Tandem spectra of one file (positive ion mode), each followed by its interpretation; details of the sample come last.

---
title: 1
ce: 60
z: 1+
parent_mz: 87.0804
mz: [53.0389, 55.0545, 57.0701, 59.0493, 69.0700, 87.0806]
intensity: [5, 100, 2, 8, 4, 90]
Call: Likely formula C5H10O ([M+H]+, ion C5H11O+). Class: Organooxygen compounds. It comes off at 629 s.
Annotated peaks: 53.0389 = C4H5+ | 55.0545 = C4H7+ | 59.0493 = C3H7O+ | 69.0700 = C5H9+ | 87.0806 = C5H11O+ (precursor)
Chance of each structure for C5H10O [M+H]+: Pentanal, CCCCC=O (6%) | 2-Pentanone, CCCC(C)=O (5%) | Isovaleraldehyde, CC(C)CC=O (5%) | not listed (84%)

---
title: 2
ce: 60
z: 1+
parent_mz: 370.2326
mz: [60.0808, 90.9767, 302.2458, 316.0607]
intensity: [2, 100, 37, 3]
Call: No confident match or formula. It comes off at 630 s.

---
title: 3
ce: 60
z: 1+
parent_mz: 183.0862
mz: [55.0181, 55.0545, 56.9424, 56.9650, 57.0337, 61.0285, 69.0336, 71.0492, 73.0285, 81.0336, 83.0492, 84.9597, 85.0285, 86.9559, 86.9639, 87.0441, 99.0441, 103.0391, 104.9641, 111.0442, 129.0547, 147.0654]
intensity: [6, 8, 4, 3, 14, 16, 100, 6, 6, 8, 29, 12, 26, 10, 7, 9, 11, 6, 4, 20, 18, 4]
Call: [M+H]+ of C6H14O6. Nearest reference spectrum Mannitol, OCC(O)C(O)C(O)C(O)CO; the fit is partial, so an isomer is as likely. (Organic oxygen compounds > Organooxygen compounds). It comes off at 633 s.
Annotated peaks: 55.0181 = C3H3O+ | 55.0545 = C4H7+ | 57.0337 = C3H5O+ | 61.0285 = C2H5O2+ | 69.0336 = C4H5O+ | 71.0492 = C4H7O+ | 73.0285 = C3H5O2+ | 81.0336 = C5H5O+ | 83.0492 = C5H7O+ | 85.0285 = C4H5O2+ | 87.0441 = C4H7O2+ | 99.0441 = C5H7O2+ | 103.0391 = C4H7O3+ | 111.0442 = C6H7O2+ | 129.0547 = C6H9O3+ | 147.0654 = C6H11O4+

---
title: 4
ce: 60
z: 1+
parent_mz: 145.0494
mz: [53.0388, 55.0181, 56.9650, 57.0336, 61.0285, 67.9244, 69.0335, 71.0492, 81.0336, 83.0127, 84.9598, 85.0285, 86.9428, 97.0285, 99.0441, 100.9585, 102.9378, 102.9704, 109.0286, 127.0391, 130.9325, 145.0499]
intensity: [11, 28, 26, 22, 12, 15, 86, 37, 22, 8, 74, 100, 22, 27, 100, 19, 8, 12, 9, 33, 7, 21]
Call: Ion formula C6H9O4+; adduct and structure open. It comes off at 635 s.
Annotated peaks: 53.0388 = C4H5+ | 55.0181 = C3H3O+ | 57.0336 = C3H5O+ | 61.0285 = C2H5O2+ | 69.0335 = C4H5O+ | 71.0492 = C4H7O+ | 81.0336 = C5H5O+ | 83.0127 = C4H3O2+ | 85.0285 = C4H5O2+ | 97.0285 = C5H5O2+ | 99.0441 = C5H7O2+ | 109.0286 = C6H5O2+ | 127.0391 = C6H7O3+ | 145.0499 = C6H9O4+ (precursor)

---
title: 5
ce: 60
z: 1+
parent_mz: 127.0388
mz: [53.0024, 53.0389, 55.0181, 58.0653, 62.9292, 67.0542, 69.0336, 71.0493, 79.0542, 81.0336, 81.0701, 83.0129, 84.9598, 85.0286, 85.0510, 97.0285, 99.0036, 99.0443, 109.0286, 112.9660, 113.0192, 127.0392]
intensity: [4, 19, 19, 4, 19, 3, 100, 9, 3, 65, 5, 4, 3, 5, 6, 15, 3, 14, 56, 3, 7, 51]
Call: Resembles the [M+H-H2O]+ spectrum of Monomethyl glutaric acid (COC(=O)CCCC(=O)O, m/z 129.0546); the precursor differs by -H2. That gives C6H7O3+. The scaffold is a hypothesis. Co-elutes with scan 4, which gives this ion as a fragment: possibly formed in the source. It comes off at 636 s.
Annotated peaks: 53.0024 = C3HO+ | 53.0389 = C4H5+ | 55.0181 = C3H3O+ | 69.0336 = C4H5O+ | 71.0493 = C4H7O+ | 81.0336 = C5H5O+ | 83.0129 = C4H3O2+ | 85.0286 = C4H5O2+ | 97.0285 = C5H5O2+ | 99.0443 = C5H7O2+ | 109.0286 = C6H5O2+ | 127.0392 = C6H7O3+ (precursor)

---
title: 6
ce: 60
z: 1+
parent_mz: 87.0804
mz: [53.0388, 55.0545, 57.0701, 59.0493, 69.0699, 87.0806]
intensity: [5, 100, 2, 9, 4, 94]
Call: Likely formula C5H10O ([M+H]+, ion C5H11O+). Class: Organooxygen compounds. It comes off at 638 s.
Annotated peaks: 53.0388 = C4H5+ | 55.0545 = C4H7+ | 59.0493 = C3H7O+ | 69.0699 = C5H9+ | 87.0806 = C5H11O+ (precursor)
Chance of each structure for C5H10O [M+H]+: Pentanal, CCCCC=O (6%) | 2-Pentanone, CCCC(C)=O (5%) | Isovaleraldehyde, CC(C)CC=O (5%) | not listed (84%)

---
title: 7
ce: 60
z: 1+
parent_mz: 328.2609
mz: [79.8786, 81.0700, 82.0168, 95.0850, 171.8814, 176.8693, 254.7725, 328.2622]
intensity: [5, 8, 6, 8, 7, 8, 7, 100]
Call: No confident match or formula. It comes off at 638 s.

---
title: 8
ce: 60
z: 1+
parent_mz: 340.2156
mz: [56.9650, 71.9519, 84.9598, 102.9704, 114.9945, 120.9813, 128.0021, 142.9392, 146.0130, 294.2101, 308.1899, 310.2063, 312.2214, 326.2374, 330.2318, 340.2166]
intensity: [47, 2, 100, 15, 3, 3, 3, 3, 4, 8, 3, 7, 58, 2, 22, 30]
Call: No confident match or formula. It comes off at 640 s.

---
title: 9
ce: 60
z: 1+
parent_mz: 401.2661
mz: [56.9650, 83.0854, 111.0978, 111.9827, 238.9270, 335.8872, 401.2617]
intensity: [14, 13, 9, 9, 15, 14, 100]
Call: Unknown. It comes off at 641 s.

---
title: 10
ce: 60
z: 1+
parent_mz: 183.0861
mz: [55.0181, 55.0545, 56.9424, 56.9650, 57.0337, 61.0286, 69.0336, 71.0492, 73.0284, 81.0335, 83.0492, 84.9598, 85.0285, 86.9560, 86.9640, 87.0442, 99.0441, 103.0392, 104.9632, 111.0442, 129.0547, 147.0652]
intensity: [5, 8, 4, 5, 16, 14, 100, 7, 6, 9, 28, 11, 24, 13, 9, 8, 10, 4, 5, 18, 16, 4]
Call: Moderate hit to Mannitol, OC(CO)C(O)C(O)C(O)CO; C6H14O6 as [M+H]+. The formula is firmer than the structure. It comes off at 642 s.
Annotated peaks: 55.0181 = C3H3O+ | 55.0545 = C4H7+ | 57.0337 = C3H5O+ | 61.0286 = C2H5O2+ | 69.0336 = C4H5O+ | 71.0492 = C4H7O+ | 73.0284 = C3H5O2+ | 81.0335 = C5H5O+ | 83.0492 = C5H7O+ | 85.0285 = C4H5O2+ | 87.0442 = C4H7O2+ | 99.0441 = C5H7O2+ | 103.0392 = C4H7O3+ | 111.0442 = C6H7O2+ | 129.0547 = C6H9O3+ | 147.0652 = C6H11O4+

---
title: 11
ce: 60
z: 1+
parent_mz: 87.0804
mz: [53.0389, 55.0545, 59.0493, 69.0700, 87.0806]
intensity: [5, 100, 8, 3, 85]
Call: Likely formula C5H10O ([M+H]+, ion C5H11O+). Class: Organooxygen compounds. It comes off at 646 s.
Annotated peaks: 53.0389 = C4H5+ | 55.0545 = C4H7+ | 59.0493 = C3H7O+ | 87.0806 = C5H11O+ (precursor)
Chance of each structure for C5H10O [M+H]+: Pentanal, CCCCC=O (6%) | 2-Pentanone, CCCC(C)=O (5%) | Isovaleraldehyde, CC(C)CC=O (5%) | not listed (84%)

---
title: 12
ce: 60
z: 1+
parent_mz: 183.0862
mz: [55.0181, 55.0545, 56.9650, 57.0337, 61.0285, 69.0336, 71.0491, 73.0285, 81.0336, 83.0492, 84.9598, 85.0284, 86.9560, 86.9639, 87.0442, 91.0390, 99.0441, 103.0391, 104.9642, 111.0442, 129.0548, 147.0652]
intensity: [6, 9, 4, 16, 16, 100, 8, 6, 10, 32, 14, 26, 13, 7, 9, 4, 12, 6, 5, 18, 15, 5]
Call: C6H14O6, [M+H]+: Mannitol or an isomer (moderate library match). OC(C(O)CO)C(O)C(O)CO A positional isomer or stereoisomer could give the same spectrum. Belongs to Organooxygen compounds. It comes off at 651 s.
Annotated peaks: 55.0181 = C3H3O+ | 55.0545 = C4H7+ | 57.0337 = C3H5O+ | 61.0285 = C2H5O2+ | 69.0336 = C4H5O+ | 71.0491 = C4H7O+ | 73.0285 = C3H5O2+ | 81.0336 = C5H5O+ | 83.0492 = C5H7O+ | 85.0284 = C4H5O2+ | 87.0442 = C4H7O2+ | 91.0390 = C3H7O3+ | 99.0441 = C5H7O2+ | 103.0391 = C4H7O3+ | 111.0442 = C6H7O2+ | 129.0548 = C6H9O3+ | 147.0652 = C6H11O4+

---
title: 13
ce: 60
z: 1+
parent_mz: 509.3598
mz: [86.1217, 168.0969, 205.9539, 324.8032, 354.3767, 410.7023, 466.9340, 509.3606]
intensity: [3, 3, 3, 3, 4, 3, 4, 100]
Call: No annotation. It comes off at 651 s.

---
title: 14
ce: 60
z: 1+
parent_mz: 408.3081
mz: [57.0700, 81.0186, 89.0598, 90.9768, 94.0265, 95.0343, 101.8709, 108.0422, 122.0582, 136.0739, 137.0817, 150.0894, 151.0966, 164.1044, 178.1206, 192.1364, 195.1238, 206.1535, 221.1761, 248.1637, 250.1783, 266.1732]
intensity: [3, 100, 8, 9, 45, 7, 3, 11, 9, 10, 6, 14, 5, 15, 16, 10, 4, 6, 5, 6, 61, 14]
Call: No confident match or formula. It comes off at 651 s.

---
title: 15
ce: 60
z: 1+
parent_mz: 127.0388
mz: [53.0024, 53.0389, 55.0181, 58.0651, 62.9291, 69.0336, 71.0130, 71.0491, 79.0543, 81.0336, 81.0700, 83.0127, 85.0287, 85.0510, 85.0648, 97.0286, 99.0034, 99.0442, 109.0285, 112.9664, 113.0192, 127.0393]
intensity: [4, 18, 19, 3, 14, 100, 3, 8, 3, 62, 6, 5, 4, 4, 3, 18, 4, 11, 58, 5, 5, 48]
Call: Ion formula C6H7O3+; adduct and structure open. Class: Organooxygen compounds. It comes off at 652 s.
Annotated peaks: 53.0389 = C4H5+ | 55.0181 = C3H3O+ | 69.0336 = C4H5O+ | 71.0491 = C4H7O+ | 81.0336 = C5H5O+ | 83.0127 = C4H3O2+ | 85.0287 = C4H5O2+ | 97.0286 = C5H5O2+ | 99.0442 = C5H7O2+ | 109.0285 = C6H5O2+ | 127.0393 = C6H7O3+ (precursor)

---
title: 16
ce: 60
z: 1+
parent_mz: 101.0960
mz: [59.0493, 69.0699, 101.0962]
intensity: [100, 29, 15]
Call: Ion formula C6H13O+; adduct and structure open. It comes off at 654 s.
Annotated peaks: 59.0493 = C3H7O+ | 69.0699 = C5H9+ | 101.0962 = C6H13O+ (precursor)

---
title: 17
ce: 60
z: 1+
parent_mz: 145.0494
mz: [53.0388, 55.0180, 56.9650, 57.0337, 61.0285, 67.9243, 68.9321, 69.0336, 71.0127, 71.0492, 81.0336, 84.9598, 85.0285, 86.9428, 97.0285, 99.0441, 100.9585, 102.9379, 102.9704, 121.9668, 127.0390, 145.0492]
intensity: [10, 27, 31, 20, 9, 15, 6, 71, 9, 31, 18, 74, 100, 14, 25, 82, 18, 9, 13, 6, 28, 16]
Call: Ion formula C6H9O4+; adduct and structure open. It comes off at 655 s.
Annotated peaks: 53.0388 = C4H5+ | 55.0180 = C3H3O+ | 57.0337 = C3H5O+ | 61.0285 = C2H5O2+ | 69.0336 = C4H5O+ | 71.0127 = C3H3O2+ | 71.0492 = C4H7O+ | 81.0336 = C5H5O+ | 85.0285 = C4H5O2+ | 97.0285 = C5H5O2+ | 99.0441 = C5H7O2+ | 127.0390 = C6H7O3+ | 145.0492 = C6H9O4+ (precursor)

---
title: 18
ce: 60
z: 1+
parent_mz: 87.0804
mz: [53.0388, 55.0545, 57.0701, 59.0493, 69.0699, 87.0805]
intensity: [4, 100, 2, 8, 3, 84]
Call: Ion formula C5H11O+; adduct and structure open. Class: Organooxygen compounds. It comes off at 655 s.
Annotated peaks: 53.0388 = C4H5+ | 55.0545 = C4H7+ | 59.0493 = C3H7O+ | 87.0805 = C5H11O+ (precursor)

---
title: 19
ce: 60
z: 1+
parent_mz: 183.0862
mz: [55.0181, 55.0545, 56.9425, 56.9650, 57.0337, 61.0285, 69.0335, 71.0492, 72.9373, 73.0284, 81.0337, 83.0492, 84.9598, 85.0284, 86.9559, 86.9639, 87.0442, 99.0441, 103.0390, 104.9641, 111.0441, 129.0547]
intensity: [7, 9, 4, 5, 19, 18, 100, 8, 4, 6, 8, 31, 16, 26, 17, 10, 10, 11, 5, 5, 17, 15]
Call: Formula C6H14O6, ion [M+H]+. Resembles Mannitol (C(O)(CO)C(O)C(O)C(O)CO) but not peak for peak; possibly an isomer. It comes off at 659 s.
Annotated peaks: 55.0181 = C3H3O+ | 55.0545 = C4H7+ | 57.0337 = C3H5O+ | 61.0285 = C2H5O2+ | 69.0335 = C4H5O+ | 71.0492 = C4H7O+ | 73.0284 = C3H5O2+ | 81.0337 = C5H5O+ | 83.0492 = C5H7O+ | 85.0284 = C4H5O2+ | 87.0442 = C4H7O2+ | 99.0441 = C5H7O2+ | 103.0390 = C4H7O3+ | 111.0441 = C6H7O2+ | 129.0547 = C6H9O3+

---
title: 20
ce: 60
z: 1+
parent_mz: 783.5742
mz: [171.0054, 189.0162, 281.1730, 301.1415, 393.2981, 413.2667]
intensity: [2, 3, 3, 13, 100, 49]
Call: No annotation. It comes off at 664 s.

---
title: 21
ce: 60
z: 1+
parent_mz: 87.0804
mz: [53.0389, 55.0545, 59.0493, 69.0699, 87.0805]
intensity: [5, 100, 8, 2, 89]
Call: Likely formula C5H10O ([M+H]+, ion C5H11O+). Class: Organooxygen compounds. It comes off at 664 s.
Annotated peaks: 53.0389 = C4H5+ | 55.0545 = C4H7+ | 59.0493 = C3H7O+ | 87.0805 = C5H11O+ (precursor)
Chance of each structure for C5H10O [M+H]+: Pentanal, CCCCC=O (6%) | 2-Pentanone, CCCC(C)=O (5%) | Isovaleraldehyde, CC(C)CC=O (5%) | not listed (84%)

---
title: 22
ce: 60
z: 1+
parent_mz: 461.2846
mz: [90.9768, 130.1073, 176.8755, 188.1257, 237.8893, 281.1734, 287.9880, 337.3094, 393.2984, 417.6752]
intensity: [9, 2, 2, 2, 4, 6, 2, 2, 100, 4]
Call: Not annotated. It comes off at 665 s.

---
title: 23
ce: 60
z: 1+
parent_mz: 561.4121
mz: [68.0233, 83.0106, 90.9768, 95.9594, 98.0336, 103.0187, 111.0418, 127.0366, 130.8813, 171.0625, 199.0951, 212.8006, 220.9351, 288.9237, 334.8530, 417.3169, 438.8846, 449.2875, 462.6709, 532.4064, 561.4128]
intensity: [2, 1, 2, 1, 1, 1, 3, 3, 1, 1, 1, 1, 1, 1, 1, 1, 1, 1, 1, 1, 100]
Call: Not annotated. It comes off at 667 s.

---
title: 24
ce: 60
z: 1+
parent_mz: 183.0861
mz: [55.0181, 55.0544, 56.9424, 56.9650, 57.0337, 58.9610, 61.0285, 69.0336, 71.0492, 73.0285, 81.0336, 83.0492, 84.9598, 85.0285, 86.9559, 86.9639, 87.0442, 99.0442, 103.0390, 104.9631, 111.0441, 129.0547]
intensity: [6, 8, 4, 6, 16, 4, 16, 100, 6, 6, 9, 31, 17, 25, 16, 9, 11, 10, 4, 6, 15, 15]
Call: C6H14O6, [M+H]+: Mannitol or an isomer (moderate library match). OCC(O)C(O)C(O)C(O)CO. It comes off at 669 s.
Annotated peaks: 55.0181 = C3H3O+ | 55.0544 = C4H7+ | 57.0337 = C3H5O+ | 61.0285 = C2H5O2+ | 69.0336 = C4H5O+ | 71.0492 = C4H7O+ | 73.0285 = C3H5O2+ | 81.0336 = C5H5O+ | 83.0492 = C5H7O+ | 85.0285 = C4H5O2+ | 87.0442 = C4H7O2+ | 99.0442 = C5H7O2+ | 103.0390 = C4H7O3+ | 111.0441 = C6H7O2+ | 129.0547 = C6H9O3+

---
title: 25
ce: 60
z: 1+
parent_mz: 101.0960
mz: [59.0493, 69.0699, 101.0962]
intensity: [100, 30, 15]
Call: Ion formula C6H13O+; adduct and structure open. Class: Organooxygen compounds. It comes off at 671 s.
Annotated peaks: 59.0493 = C3H7O+ | 69.0699 = C5H9+ | 101.0962 = C6H13O+ (precursor)

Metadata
Organism: Cormus domestica
Mass spectrometer: Thermo Q Exactive Orbitrap
Method: positive mode, data-dependent top5 MS2
Extract: ethanol:water 4:1
Time: T2 (ripening stage 2)
Material: fruit
This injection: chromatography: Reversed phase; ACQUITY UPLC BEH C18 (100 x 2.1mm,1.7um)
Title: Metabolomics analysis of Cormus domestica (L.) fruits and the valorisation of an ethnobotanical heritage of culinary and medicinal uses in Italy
